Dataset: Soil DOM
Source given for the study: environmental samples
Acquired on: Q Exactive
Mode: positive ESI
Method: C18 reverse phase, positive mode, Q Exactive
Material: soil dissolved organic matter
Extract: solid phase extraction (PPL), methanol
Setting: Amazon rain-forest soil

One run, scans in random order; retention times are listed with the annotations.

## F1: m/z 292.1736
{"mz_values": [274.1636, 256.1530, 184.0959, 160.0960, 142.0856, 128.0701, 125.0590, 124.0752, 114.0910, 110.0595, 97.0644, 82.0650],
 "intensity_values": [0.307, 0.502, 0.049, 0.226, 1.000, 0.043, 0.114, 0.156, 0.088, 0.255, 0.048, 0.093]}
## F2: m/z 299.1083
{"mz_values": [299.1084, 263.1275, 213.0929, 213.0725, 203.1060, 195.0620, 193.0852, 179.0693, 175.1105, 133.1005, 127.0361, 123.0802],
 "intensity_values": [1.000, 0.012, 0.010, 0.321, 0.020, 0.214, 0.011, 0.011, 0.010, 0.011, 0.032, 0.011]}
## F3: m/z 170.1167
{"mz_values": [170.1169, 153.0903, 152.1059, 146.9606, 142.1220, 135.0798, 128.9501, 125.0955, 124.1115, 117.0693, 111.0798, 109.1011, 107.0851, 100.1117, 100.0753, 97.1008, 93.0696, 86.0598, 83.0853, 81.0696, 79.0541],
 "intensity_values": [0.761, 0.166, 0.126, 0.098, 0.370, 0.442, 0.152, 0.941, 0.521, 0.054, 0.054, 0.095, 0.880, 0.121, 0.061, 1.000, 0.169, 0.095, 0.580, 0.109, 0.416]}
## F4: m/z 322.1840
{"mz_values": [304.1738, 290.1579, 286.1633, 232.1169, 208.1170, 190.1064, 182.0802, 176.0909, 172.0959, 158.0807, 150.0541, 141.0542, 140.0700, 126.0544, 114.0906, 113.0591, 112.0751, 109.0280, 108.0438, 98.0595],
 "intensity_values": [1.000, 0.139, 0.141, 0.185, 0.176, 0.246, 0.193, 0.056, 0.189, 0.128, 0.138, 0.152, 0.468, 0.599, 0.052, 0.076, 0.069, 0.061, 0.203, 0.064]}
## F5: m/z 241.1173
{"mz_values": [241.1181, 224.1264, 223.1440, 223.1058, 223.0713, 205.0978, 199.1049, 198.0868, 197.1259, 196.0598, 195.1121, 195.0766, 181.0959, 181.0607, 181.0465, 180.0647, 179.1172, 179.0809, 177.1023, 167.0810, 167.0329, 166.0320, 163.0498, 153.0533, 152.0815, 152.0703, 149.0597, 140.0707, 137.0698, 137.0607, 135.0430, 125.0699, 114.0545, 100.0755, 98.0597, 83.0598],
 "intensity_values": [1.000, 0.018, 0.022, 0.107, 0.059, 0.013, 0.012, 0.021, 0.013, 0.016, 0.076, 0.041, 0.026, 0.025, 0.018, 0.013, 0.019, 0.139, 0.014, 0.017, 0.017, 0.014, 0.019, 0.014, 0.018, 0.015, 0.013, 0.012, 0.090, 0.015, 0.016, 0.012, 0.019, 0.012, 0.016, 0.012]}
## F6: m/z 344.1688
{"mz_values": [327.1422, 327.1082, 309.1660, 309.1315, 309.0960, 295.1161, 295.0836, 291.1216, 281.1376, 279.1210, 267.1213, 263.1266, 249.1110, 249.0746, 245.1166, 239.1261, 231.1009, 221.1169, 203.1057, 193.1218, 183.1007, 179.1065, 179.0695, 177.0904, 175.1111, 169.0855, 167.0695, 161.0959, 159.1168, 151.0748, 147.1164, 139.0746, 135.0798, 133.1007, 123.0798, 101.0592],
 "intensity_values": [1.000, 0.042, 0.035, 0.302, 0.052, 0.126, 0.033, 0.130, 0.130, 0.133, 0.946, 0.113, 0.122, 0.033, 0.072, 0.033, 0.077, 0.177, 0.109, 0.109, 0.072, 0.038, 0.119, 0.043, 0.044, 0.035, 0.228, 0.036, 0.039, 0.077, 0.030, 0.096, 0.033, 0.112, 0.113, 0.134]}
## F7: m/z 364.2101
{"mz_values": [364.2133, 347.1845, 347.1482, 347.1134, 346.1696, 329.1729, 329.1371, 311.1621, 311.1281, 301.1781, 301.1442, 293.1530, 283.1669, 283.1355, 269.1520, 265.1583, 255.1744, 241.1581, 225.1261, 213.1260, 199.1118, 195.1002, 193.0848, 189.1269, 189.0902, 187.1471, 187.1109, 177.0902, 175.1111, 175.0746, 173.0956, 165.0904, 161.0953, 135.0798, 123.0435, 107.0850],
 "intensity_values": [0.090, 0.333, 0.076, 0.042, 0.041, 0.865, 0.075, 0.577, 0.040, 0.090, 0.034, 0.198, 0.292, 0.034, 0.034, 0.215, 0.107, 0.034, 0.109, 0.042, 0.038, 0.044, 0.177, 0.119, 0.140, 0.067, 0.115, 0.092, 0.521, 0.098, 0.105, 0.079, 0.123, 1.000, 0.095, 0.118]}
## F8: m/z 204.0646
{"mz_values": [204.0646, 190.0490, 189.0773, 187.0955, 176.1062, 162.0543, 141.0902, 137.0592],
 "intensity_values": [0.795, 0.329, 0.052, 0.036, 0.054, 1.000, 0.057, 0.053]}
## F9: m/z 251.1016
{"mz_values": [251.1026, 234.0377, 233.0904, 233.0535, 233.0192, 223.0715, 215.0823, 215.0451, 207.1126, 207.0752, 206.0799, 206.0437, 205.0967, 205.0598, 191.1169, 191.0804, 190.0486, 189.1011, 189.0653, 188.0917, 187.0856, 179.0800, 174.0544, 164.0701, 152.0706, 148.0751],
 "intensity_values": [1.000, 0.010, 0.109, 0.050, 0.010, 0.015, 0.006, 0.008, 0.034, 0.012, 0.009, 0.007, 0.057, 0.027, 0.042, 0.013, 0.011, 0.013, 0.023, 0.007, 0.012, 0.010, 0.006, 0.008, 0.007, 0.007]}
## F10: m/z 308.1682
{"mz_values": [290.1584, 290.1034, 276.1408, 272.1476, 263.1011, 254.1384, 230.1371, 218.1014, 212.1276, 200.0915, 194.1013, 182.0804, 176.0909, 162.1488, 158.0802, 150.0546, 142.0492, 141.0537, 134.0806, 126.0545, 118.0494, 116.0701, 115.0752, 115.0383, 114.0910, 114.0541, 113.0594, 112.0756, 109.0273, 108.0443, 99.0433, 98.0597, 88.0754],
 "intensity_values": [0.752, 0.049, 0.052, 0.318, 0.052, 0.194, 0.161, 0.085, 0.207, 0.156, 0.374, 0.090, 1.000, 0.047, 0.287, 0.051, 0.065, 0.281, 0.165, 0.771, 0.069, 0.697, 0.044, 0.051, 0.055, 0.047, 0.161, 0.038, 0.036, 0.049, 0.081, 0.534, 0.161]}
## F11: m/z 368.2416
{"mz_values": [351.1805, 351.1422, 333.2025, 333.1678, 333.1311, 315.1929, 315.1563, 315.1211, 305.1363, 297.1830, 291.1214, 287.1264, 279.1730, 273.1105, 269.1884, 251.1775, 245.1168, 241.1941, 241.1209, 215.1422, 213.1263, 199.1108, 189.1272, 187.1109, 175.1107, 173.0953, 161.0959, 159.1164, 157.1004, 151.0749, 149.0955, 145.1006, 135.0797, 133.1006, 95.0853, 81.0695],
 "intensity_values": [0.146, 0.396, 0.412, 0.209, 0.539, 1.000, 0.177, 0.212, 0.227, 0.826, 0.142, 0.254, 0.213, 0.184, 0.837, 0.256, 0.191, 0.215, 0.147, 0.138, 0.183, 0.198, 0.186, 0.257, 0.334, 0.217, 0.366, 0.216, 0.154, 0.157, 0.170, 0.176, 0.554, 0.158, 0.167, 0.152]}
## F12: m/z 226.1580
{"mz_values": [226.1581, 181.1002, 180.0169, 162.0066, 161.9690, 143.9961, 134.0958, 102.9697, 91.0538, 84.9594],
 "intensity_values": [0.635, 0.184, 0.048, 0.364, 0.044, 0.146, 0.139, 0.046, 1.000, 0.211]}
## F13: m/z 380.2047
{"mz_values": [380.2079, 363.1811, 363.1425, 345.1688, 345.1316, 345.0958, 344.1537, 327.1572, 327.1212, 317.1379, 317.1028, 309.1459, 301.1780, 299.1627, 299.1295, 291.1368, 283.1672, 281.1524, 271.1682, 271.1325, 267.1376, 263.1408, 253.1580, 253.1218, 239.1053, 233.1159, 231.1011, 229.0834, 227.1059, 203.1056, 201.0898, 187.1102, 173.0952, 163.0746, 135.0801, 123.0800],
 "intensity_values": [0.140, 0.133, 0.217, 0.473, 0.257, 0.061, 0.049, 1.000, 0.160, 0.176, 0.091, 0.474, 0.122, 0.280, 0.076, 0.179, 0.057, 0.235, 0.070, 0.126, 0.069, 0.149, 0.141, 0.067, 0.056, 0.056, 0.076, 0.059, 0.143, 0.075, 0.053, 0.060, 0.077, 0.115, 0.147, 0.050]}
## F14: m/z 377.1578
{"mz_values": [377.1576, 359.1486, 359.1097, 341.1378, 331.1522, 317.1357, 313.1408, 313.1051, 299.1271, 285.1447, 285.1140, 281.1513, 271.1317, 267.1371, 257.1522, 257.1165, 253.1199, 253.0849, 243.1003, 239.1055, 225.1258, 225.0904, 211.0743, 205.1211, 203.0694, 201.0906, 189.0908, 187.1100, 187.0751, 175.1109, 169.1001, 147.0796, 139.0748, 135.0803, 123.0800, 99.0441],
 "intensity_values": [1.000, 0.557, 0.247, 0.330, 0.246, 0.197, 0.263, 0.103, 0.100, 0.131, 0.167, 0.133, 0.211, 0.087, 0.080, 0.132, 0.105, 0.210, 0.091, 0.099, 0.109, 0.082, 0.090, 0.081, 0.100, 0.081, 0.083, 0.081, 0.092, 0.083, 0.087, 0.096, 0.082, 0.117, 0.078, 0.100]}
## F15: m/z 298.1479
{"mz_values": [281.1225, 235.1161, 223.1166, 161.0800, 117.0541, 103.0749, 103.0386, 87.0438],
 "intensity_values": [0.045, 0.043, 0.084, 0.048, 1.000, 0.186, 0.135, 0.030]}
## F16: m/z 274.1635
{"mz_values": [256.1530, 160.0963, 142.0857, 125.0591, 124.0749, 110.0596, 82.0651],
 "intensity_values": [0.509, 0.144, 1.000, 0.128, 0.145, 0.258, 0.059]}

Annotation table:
F1 (292.1736): Likely formula C13H25NO6 ([M+H]+, ion C13H26NO6+). Class: Organooxygen compounds. Eluted at 2.9 min.
Assigned peaks: m/z 82.0650 C5H8N+; m/z 97.0644 C6H9O+; m/z 110.0595 C6H8NO+; m/z 114.0910 C6H12NO+; m/z 124.0752 C7H10NO+; m/z 125.0590 C7H9O2+; m/z 128.0701 C6H10NO2+; m/z 142.0856 C7H12NO2+; m/z 160.0960 C7H14NO3+; m/z 256.1530 C13H22NO4+ loss of 2 H2O; m/z 274.1636 C13H24NO5+ loss of H2O
F2 (299.1083): Likely formula C12H20O7 ([M+Na]+, ion C12H20NaO7+). Eluted at 5.0 min.
Chance of each structure for C12H20O7 [M+Na]+: 3R-[3R-(3R-Hydroxybutyryloxy)-butyryloxy)buteric acid, CC(O)CC(=O)OC(C)CC(=O)OC(C)CC(=O)O, p=0.49; none of these, p=0.51
Assigned peaks: m/z 127.0361 C4H8NaO3+; m/z 195.0620 C8H12NaO4+; m/z 213.0725 C8H14NaO5+ loss of C4H6O2; m/z 299.1084 C12H20NaO7+ precursor
F3 (170.1167): Ion formula C9H16NO2+; adduct and structure open. Eluted at 4.1 min.
Chance of each structure for C9H17NO3 [M+H-H2O]+: 9-amino-9-oxononanoic acid, NC(=O)CCCCCCCC(=O)O, p=0.10; none of these, p=0.90
Assigned peaks: m/z 79.0541 C6H7+ loss of C3H9NO2; m/z 81.0696 C6H9+ loss of C3H7NO2; m/z 83.0853 C6H11+ loss of C3H5NO2; m/z 86.0598 C4H8NO+ loss of C5H8O; m/z 93.0696 C7H9+ loss of C2H7NO2; m/z 97.1008 C7H13+ loss of C2H3NO2; m/z 100.0753 C5H10NO+ loss of C4H6O; m/z 100.1117 C6H14N+ loss of C3H2O2; m/z 107.0851 C8H11+ loss of CH5NO2; m/z 109.1011 C8H13+ loss of CH3NO2; m/z 111.0798 C7H11O+ loss of C2H5NO; m/z 117.0693 C9H9+ loss of 2 H2O + NH3; m/z 124.1115 C8H14N+ loss of CH2O2; m/z 125.0955 C8H13O+ loss of CH3NO; m/z 135.0798 C9H11O+ loss of H2O + NH3; m/z 142.1220 C8H16NO+ loss of CO; m/z 152.1059 C9H14NO+ loss of H2O; m/z 153.0903 C9H13O2+ loss of NH3; m/z 170.1169 C9H16NO2+ precursor
F4 (322.1840): Likely formula C14H27NO7 ([M+H]+, ion C14H28NO7+). Class: Organooxygen compounds. Eluted at 3.3 min.
Assigned peaks: m/z 98.0595 C5H8NO+; m/z 108.0438 C6H6NO+; m/z 109.0280 C6H5O2+; m/z 112.0751 C6H10NO+; m/z 113.0591 C6H9O2+; m/z 114.0906 C6H12NO+; m/z 126.0544 C6H8NO2+; m/z 140.0700 C7H10NO2+; m/z 141.0542 C7H9O3+; m/z 150.0541 C8H8NO2+; m/z 158.0807 C7H12NO3+; m/z 172.0959 C8H14NO3+; m/z 176.0909 C7H14NO4+; m/z 190.1064 C8H16NO4+; m/z 208.1170 C8H18NO5+; m/z 232.1169 C10H18NO5+ loss of C4H10O2; m/z 286.1633 C14H24NO5+ loss of 2 H2O; m/z 290.1579 C13H24NO6+ loss of CH4O; m/z 304.1738 C14H26NO6+ loss of H2O
F5 (241.1173): Ion formula C11H17N2O4+; adduct and structure open. Eluted at 0.9 min.
Assigned peaks: m/z 83.0598 C4H7N2+; m/z 98.0597 C5H8NO+; m/z 100.0755 C5H10NO+; m/z 114.0545 C5H8NO2+; m/z 125.0699 C6H9N2O+; m/z 135.0430 C8H7O2+; m/z 137.0698 C7H9N2O+; m/z 140.0707 C7H10NO2+; m/z 149.0597 C9H9O2+ loss of C2H8N2O2; m/z 152.0703 C8H10NO2+ loss of C3H7NO2; m/z 153.0533 C8H9O3+ loss of C3H8N2O; m/z 163.0498 C8H7N2O2+ loss of C3H10O2; m/z 167.0329 C8H7O4+ loss of C3H10N2; m/z 167.0810 C8H11N2O2+ loss of C3H6O2; m/z 177.1023 C10H13N2O+ loss of CH2O2 + H2O; m/z 179.0809 C9H11N2O2+ loss of C2H6O2; m/z 179.1172 C10H15N2O+ loss of CH2O3; m/z 180.0647 C9H10NO3+ loss of C2H7NO; m/z 181.0607 C8H9N2O3+ loss of C3H8O; m/z 181.0959 C9H13N2O2+ loss of C2H4O2; m/z 195.1121 C10H15N2O2+ loss of CH2O2; m/z 196.0598 C9H10NO4+ loss of C2H7N; m/z 198.0868 C10H14O4+•; m/z 223.1058 C11H15N2O3+ loss of H2O; m/z 241.1181 C11H17N2O4+ precursor
F6 (344.1688): Likely formula C16H22O7 ([M+NH4]+, ion C16H26NO7+). Eluted at 5.2 min.
Assigned peaks: m/z 101.0592 C5H9O2+; m/z 123.0798 C8H11O+; m/z 133.1007 C10H13+; m/z 139.0746 C8H11O2+; m/z 151.0748 C9H11O2+; m/z 167.0695 C9H11O3+; m/z 175.1111 C12H15O+; m/z 177.0904 C11H13O2+; m/z 179.0695 C10H11O3+; m/z 183.1007 C10H15O3+; m/z 193.1218 C12H17O2+; m/z 203.1057 C13H15O2+; m/z 221.1169 C13H17O3+; m/z 231.1009 C14H15O3+; m/z 245.1166 C15H17O3+ loss of CH9NO4; m/z 249.1110 C14H17O4+ loss of C2H9NO3; m/z 263.1266 C15H19O4+ loss of CH7NO3; m/z 267.1213 C14H19O5+ loss of C2H7NO2; m/z 279.1210 C15H19O5+ loss of CH7NO2; m/z 281.1376 C15H21O5+ loss of CH5NO2; m/z 291.1216 C16H19O5+ loss of 2 H2O + NH3; m/z 295.1161 C15H19O6+ loss of CH7NO; m/z 309.1315 C16H21O6+ loss of H2O + NH3; m/z 327.1422 C16H23O7+ loss of NH3
F7 (364.2101): Likely formula C20H26O5 ([M+NH4]+, ion C20H30NO5+). Eluted at 5.0 min.
Assigned peaks: m/z 107.0850 C8H11+; m/z 123.0435 C7H7O2+; m/z 135.0798 C9H11O+; m/z 161.0953 C11H13O+; m/z 165.0904 C10H13O2+; m/z 173.0956 C12H13O+; m/z 175.0746 C11H11O2+; m/z 175.1111 C12H15O+; m/z 177.0902 C11H13O2+; m/z 187.1109 C13H15O+; m/z 187.1471 C14H19+; m/z 189.0902 C12H13O2+; m/z 189.1269 C13H17O+; m/z 193.0848 C11H13O3+; m/z 195.1002 C11H15O3+; m/z 213.1260 C15H17O+; m/z 265.1583 C19H21O+ loss of CH9NO4; m/z 283.1669 C19H23O2+ loss of CH7NO3; m/z 293.1530 C20H21O2+ loss of H9NO3; m/z 301.1781 C19H25O3+ loss of CH5NO2; m/z 311.1621 C20H23O3+ loss of 2 H2O + NH3; m/z 329.1729 C20H25O4+ loss of H2O + NH3; m/z 347.1845 C20H27O5+ loss of NH3; m/z 364.2133 C20H30NO5+ precursor
F8 (204.0646): Likely formula C11H9NO3 ([M+H]+, ion C11H10NO3+). Eluted at 4.3 min.
Chance of each structure for C11H9NO3 [M+H]+: methyl 4-oxo-1H-quinoline-2-carboxylate, COC(=O)c1cc(=O)c2ccccc2[nH]1, p=0.25; none of these, p=0.75
Assigned peaks: m/z 137.0592 C8H9O2+ loss of C3HNO; m/z 162.0543 C9H8NO2+ loss of C2H2O; m/z 190.0490 C10H8NO3+ loss of CH2; m/z 204.0646 C11H10NO3+ precursor
F9 (251.1016): Ion formula C12H15N2O4+; adduct and structure open. Eluted at 0.9 min.
Assigned peaks: m/z 148.0751 C9H10NO+; m/z 152.0706 C8H10NO2+ loss of C4H5NO2; m/z 164.0701 C9H10NO2+ loss of C3H5NO2; m/z 174.0544 C10H8NO2+ loss of C2H7NO2; m/z 179.0800 C9H11N2O2+ loss of C3H4O2; m/z 187.0856 C11H11N2O+ loss of CH2O2 + H2O; m/z 189.0653 C10H9N2O2+ loss of C2H6O2; m/z 189.1011 C11H13N2O+ loss of CH2O3; m/z 190.0486 C10H8NO3+ loss of C2H7NO; m/z 191.0804 C10H11N2O2+ loss of C2H4O2; m/z 205.0598 C10H9N2O3+ loss of C2H6O; m/z 205.0967 C11H13N2O2+ loss of CH2O2; m/z 206.0437 C10H8NO4+ loss of C2H7N; m/z 206.0799 C11H12NO3+ loss of CH3NO; m/z 207.0752 C10H11N2O3+ loss of C2H4O; m/z 207.1126 C11H15N2O2+ loss of CO2; m/z 233.0904 C12H13N2O3+ loss of H2O; m/z 251.1026 C12H15N2O4+ precursor
F10 (308.1682): Likely formula C13H25NO7 ([M+H]+, ion C13H26NO7+). Eluted at 2.8 min.
Chance of each structure for C13H25NO7 [M+H]+: O=C(CCCCCO)NCC1OC(CO)C(O)C(O)C1O, p=0.10; none of these, p=0.90
Assigned peaks: m/z 88.0754 C4H10NO+; m/z 98.0597 C5H8NO+; m/z 99.0433 C5H7O2+; m/z 108.0443 C6H6NO+; m/z 113.0594 C6H9O2+; m/z 114.0541 C5H8NO2+; m/z 114.0910 C6H12NO+; m/z 115.0383 C5H7O3+; m/z 115.0752 C6H11O2+; m/z 116.0701 C5H10NO2+; m/z 118.0494 C4H8NO3+; m/z 126.0545 C6H8NO2+; m/z 134.0806 C5H12NO3+; m/z 141.0537 C7H9O3+; m/z 142.0492 C6H8NO3+; m/z 150.0546 C8H8NO2+; m/z 158.0802 C7H12NO3+; m/z 162.1488 C8H20NO2+; m/z 176.0909 C7H14NO4+; m/z 194.1013 C7H16NO5+; m/z 212.1276 C11H18NO3+ loss of C2H8O4; m/z 218.1014 C9H16NO5+ loss of C4H10O2; m/z 230.1371 C11H20NO4+ loss of C2H6O3; m/z 254.1384 C13H20NO4+ loss of 3 H2O; m/z 272.1476 C13H22NO5+ loss of 2 H2O; m/z 290.1584 C13H24NO6+ loss of H2O
F11 (368.2416): Ion formula C20H34NO5+; adduct and structure open. Eluted at 5.2 min.
Assigned peaks: m/z 81.0695 C6H9+; m/z 95.0853 C7H11+; m/z 133.1006 C10H13+; m/z 135.0797 C9H11O+; m/z 145.1006 C11H13+; m/z 149.0955 C10H13O+; m/z 151.0749 C9H11O2+; m/z 157.1004 C12H13+; m/z 159.1164 C12H15+; m/z 161.0959 C11H13O+; m/z 173.0953 C12H13O+; m/z 175.1107 C12H15O+; m/z 187.1109 C13H15O+; m/z 189.1272 C13H17O+; m/z 199.1108 C14H15O+; m/z 241.1941 C18H25+; m/z 251.1775 C19H23+; m/z 269.1884 C19H25O+ loss of CH9NO4; m/z 279.1730 C20H23O+ loss of H11NO4; m/z 297.1830 C20H25O2+ loss of H9NO3; m/z 315.1929 C20H27O3+ loss of 2 H2O + NH3
F12 (226.1580): Ion formula C16H20N+; adduct and structure open. Class: Benzene and substituted derivatives. Eluted at 5.3 min.
Assigned peaks: m/z 91.0538 C7H7+; m/z 134.0958 C9H12N+ loss of C7H8; m/z 181.1002 C14H13+ loss of C2H7N; m/z 226.1581 C16H20N+ precursor
F13 (380.2047): Likely formula C20H26O6 ([M+NH4]+, ion C20H30NO6+). Eluted at 4.7 min.
Assigned peaks: m/z 123.0800 C8H11O+; m/z 135.0801 C9H11O+; m/z 163.0746 C10H11O2+; m/z 173.0952 C12H13O+; m/z 187.1102 C13H15O+; m/z 201.0898 C13H13O2+; m/z 203.1056 C13H15O2+; m/z 231.1011 C14H15O3+; m/z 233.1159 C14H17O3+; m/z 253.1218 C17H17O2+; m/z 253.1580 C18H21O+; m/z 263.1408 C19H19O+; m/z 267.1376 C18H19O2+; m/z 271.1325 C17H19O3+; m/z 271.1682 C18H23O2+; m/z 281.1524 C19H21O2+ loss of CH9NO4; m/z 283.1672 C19H23O2+ loss of CH7NO4; m/z 291.1368 C20H19O2+ loss of H11NO4; m/z 299.1627 C19H23O3+ loss of CH7NO3; m/z 301.1780 C19H25O3+ loss of CH5NO3; m/z 309.1459 C20H21O3+ loss of H9NO3; m/z 317.1379 C18H21O5+ loss of C2H9NO; m/z 327.1572 C20H23O4+ loss of 2 H2O + NH3; m/z 345.1688 C20H25O5+ loss of H2O + NH3; m/z 380.2079 C20H30NO6+ precursor
F14 (377.1578): Ion formula C20H25O7+; adduct and structure open. Eluted at 5.4 min.
Assigned peaks: m/z 99.0441 C5H7O2+; m/z 123.0800 C8H11O+; m/z 135.0803 C9H11O+; m/z 139.0748 C8H11O2+; m/z 147.0796 C10H11O+; m/z 169.1001 C13H13+; m/z 175.1109 C12H15O+; m/z 187.0751 C12H11O2+; m/z 187.1100 C13H15O+; m/z 189.0908 C12H13O2+; m/z 201.0906 C13H13O2+; m/z 203.0694 C12H11O3+; m/z 205.1211 C13H17O2+; m/z 211.0743 C14H11O2+; m/z 225.0904 C15H13O2+; m/z 225.1258 C16H17O+; m/z 239.1055 C16H15O2+; m/z 243.1003 C15H15O3+; m/z 257.1165 C16H17O3+; m/z 257.1522 C17H21O2+; m/z 267.1371 C18H19O2+; m/z 271.1317 C17H19O3+; m/z 281.1513 C19H21O2+ loss of CH4O5; m/z 299.1271 C18H19O4+ loss of C2H6O3; m/z 313.1051 C18H17O5+ loss of C2H8O2; m/z 313.1408 C19H21O4+ loss of CH2O2 + H2O; m/z 317.1357 C18H21O5+ loss of C2H4O2; m/z 331.1522 C19H23O5+ loss of CH2O2; m/z 341.1378 C20H21O5+ loss of 2 H2O; m/z 359.1486 C20H23O6+ loss of H2O; m/z 377.1576 C20H25O7+ precursor
F15 (298.1479): Ion formula C11H24NO8+; adduct and structure open. Class: Carboxylic acids and derivatives. Eluted at 3.4 min.
Assigned peaks: m/z 103.0386 C4H7O3+; m/z 103.0749 C5H11O2+; m/z 117.0541 C5H9O3+; m/z 161.0800 C7H13O4+; m/z 223.1166 C9H19O6+ loss of C2H5NO2; m/z 235.1161 C10H19O6+ loss of CH5NO2; m/z 281.1225 C11H21O8+ loss of NH3
F16 (274.1635): Ion formula C13H24NO5+; adduct and structure open. Eluted at 2.7 min.
Assigned peaks: m/z 82.0651 C5H8N+; m/z 110.0596 C6H8NO+; m/z 124.0749 C7H10NO+; m/z 125.0591 C7H9O2+; m/z 142.0857 C7H12NO2+; m/z 160.0963 C7H14NO3+; m/z 256.1530 C13H22NO4+ loss of H2O
